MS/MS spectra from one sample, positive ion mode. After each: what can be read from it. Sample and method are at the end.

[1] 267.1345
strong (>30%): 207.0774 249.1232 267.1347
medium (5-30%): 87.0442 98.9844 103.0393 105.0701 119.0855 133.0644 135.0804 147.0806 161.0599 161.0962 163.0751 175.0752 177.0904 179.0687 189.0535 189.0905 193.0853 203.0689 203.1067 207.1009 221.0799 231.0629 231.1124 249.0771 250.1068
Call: Ion C13H19N2O4+, likely [M+H]+ of C13H18N2O4; structure open. Observed at 2.8 min.
Assigned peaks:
  m/z 87.0442 C4H7O2+
  m/z 103.0393 C4H7O3+
  m/z 105.0701 C8H9+
  m/z 119.0855 C9H11+
  m/z 133.0644 C9H9O+
  m/z 135.0804 C9H11O+
  m/z 147.0806 C10H11O+
  m/z 161.0599 C10H9O2+
  m/z 161.0962 C11H13O+
  m/z 163.0751 C10H11O2+
  m/z 175.0752 C11H11O2+ (C2H8N2O2 lost)
  m/z 177.0904 C11H13O2+ (C2H6N2O2 lost)
  m/z 189.0535 C11H9O3+ (C2H10N2O lost)
  m/z 189.0905 C12H13O2+ (CH6N2O2 lost)
  m/z 193.0853 C11H13O3+ (C2H6N2O lost)
  m/z 203.0689 C12H11O3+ (CH8N2O lost)
  m/z 207.0774 C10H11N2O3+ (C3H8O lost)
  m/z 207.1009 C12H15O3+ (CH4N2O lost)
  m/z 221.0799 C12H13O4+ (CH6N2 lost)
  m/z 231.1124 C13H15N2O2+ (2 H2O lost)
  m/z 249.1232 C13H17N2O3+ (H2O lost)
  m/z 250.1068 C13H16NO4+ (NH3 lost)
  m/z 267.1347 precursor
Chance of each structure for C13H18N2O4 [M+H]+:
  COc1cc(OC)nc(C2CCCCC2C(=O)O)n1, p=0.05
  CC(C)NCC(O)c1ccc(O)c2c1OCC(=O)N2, p=0.05
  none of these, p=0.90

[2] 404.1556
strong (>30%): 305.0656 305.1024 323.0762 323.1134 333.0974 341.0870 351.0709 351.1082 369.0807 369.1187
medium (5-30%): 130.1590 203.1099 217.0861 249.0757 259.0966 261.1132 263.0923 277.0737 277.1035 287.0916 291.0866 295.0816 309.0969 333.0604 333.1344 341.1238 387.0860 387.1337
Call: Composition C17H26NO10+; not identified further. Observed at 2.8 min.
Assigned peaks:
  m/z 217.0861 C13H13O3+
  m/z 259.0966 C15H15O4+
  m/z 261.1132 C15H17O4+
  m/z 263.0923 C14H15O5+
  m/z 287.0916 C16H15O5+
  m/z 291.0866 C15H15O6+
  m/z 295.0816 C14H15O7+
  m/z 305.0656 C15H13O7+ (C2H13NO3 lost)
  m/z 305.1024 C16H17O6+ (CH9NO4 lost)
  m/z 309.0969 C15H17O7+ (C2H9NO3 lost)
  m/z 323.0762 C15H15O8+ (C2H11NO2 lost)
  m/z 323.1134 C16H19O7+ (CH7NO3 lost)
  m/z 333.0974 C17H17O7+ (H9NO3 lost)
  m/z 341.0870 C15H17O9+ (C2H9NO lost)
  m/z 341.1238 C16H21O8+ (CH5NO2 lost)
  m/z 351.1082 C17H19O8+ (2 H2O + NH3 lost)
  m/z 369.1187 C17H21O9+ (H2O + NH3 lost)

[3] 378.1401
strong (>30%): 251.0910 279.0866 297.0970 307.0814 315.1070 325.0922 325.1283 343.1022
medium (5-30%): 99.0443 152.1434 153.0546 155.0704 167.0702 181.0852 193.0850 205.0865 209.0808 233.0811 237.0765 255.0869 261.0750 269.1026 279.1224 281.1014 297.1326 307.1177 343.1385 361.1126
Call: Ion C15H24NO10+, likely [M+NH4]+ of C15H20O10; structure open. Observed at 2.9 min.
Assigned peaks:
  m/z 99.0443 C5H7O2+
  m/z 152.1434 C10H18N+
  m/z 153.0546 C8H9O3+
  m/z 155.0704 C8H11O3+
  m/z 167.0702 C9H11O3+
  m/z 181.0852 C10H13O3+
  m/z 193.0850 C11H13O3+
  m/z 205.0865 C12H13O3+
  m/z 209.0808 C11H13O4+
  m/z 233.0811 C13H13O4+
  m/z 237.0765 C12H13O5+
  m/z 251.0910 C13H15O5+
  m/z 255.0869 C12H15O6+
  m/z 261.0750 C14H13O5+
  m/z 269.1026 C13H17O6+
  m/z 279.0866 C14H15O6+ (CH9NO4 lost)
  m/z 281.1014 C14H17O6+ (CH7NO4 lost)
  m/z 297.0970 C14H17O7+ (CH7NO3 lost)
  m/z 307.0814 C15H15O7+ (H9NO3 lost)
  m/z 315.1070 C14H19O8+ (CH5NO2 lost)
  m/z 325.0922 C15H17O8+ (2 H2O + NH3 lost)
  m/z 343.1022 C15H19O9+ (H2O + NH3 lost)
  m/z 361.1126 C15H21O10+ (NH3 lost)

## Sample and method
Source given for the study: Cyanobacteria
Instrument: Q Exactive
Study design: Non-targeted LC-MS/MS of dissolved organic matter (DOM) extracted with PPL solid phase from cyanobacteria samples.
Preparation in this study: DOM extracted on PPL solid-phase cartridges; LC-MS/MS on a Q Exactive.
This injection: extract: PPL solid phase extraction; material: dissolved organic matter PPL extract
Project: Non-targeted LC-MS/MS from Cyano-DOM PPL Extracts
